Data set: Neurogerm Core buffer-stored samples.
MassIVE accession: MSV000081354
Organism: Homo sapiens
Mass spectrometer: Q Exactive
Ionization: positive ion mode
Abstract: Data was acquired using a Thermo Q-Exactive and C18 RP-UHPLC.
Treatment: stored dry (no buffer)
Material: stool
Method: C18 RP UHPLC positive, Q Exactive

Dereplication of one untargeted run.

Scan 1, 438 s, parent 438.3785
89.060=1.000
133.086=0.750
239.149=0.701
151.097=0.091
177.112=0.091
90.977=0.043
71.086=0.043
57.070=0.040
C23H52NO6+; most likely C23H48O6 as [M+NH4]+. No structure assigned. Class: Organooxygen compounds.
Assigned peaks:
- 57.070: C4H9+
- 71.086: C5H11+
- 151.097: C6H15O4+
- 239.149: C10H23O6+
Structure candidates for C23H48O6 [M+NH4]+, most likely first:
- 2-[2-[2-[2-(2-tridecoxyethoxy)ethoxy]ethoxy]ethoxy]ethanol, CCCCCCCCCCCCCOCCOCCOCCOCCOCCO (0.22)
- CCCCCCCCCCCC(C)OCCOCCOCCOCCOCCO (in silico) (0.05)
- other (0.73)

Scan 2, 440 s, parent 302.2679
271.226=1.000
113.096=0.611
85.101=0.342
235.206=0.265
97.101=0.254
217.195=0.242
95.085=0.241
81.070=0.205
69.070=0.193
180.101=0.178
C17H36NO3+; most likely C17H32O3 as [M+NH4]+. No structure assigned. Class: Fatty Acyls.
Assigned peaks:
- 69.070: C5H9+
- 81.070: C6H9+
- 85.101: C6H13+
- 95.085: C7H11+
- 97.101: C7H13+
- 113.096: C7H13O+
- 217.195: C16H25+
- 235.206: C16H27O+
- 271.226: C16H31O3+
Structure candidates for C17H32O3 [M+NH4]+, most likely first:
- methyl 10-oxohexadecanoate, CCCCCCC(=O)CCCCCCCCC(=O)OC (in silico) (0.11)
- other (0.89)

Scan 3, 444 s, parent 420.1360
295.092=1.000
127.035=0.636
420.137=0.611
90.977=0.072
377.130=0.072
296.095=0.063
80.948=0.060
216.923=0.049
[M+H]+ of C20H19F2N3O5: Dolutegravir, CC1CCOC2Cn3cc(C(=O)NCc4ccc(F)cc4F)c(=O)c(O)c3C(=O)N12, or an isomer much like it. Class: Pyridines and derivatives.
Assigned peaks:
- 295.092: C19H13F2O+
- 377.130: C19H19F2N2O4+
- 420.137: C20H20F2N3O5+ precursor
Structure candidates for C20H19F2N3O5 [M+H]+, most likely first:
- Dolutegravir, CC1CCOC2Cn3cc(C(=O)NCc4ccc(F)cc4F)c(=O)c(O)c3C(=O)N12 (0.47)
- COc1c2n(cc(C(=O)NCc3ccc(F)cc3F)c1=O)CC1OCC(C)N1C2=O (0.04)
- other (0.49)

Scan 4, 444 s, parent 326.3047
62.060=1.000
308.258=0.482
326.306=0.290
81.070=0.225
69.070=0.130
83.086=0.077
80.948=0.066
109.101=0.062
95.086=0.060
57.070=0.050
N-acylethanolamine; NAE 18:1; C20H39NO2; [M+H]+.
Assigned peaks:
- 57.070: C4H9+
- 62.060: C2H8NO+
- 69.070: C5H9+
- 81.070: C6H9+
- 83.086: C6H11+
- 95.086: C7H11+
- 109.101: C8H13+
- 326.306: C20H40NO2+ precursor

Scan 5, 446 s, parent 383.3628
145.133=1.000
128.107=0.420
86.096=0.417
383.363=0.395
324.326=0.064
C23H47N2O2+; most likely C23H46N2O2 as [M+H]+. No structure assigned.
Assigned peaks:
- 86.096: C5H12N+
- 128.107: C7H14NO+
- 145.133: C7H17N2O+
- 324.326: C21H42NO+
- 383.363: C23H47N2O2+ precursor
Structure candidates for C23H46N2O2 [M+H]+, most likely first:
- CCCCCCCCCCCCCCCC(=O)NCCCCCNC(C)=O (in silico) (0.19)
- other (0.81)
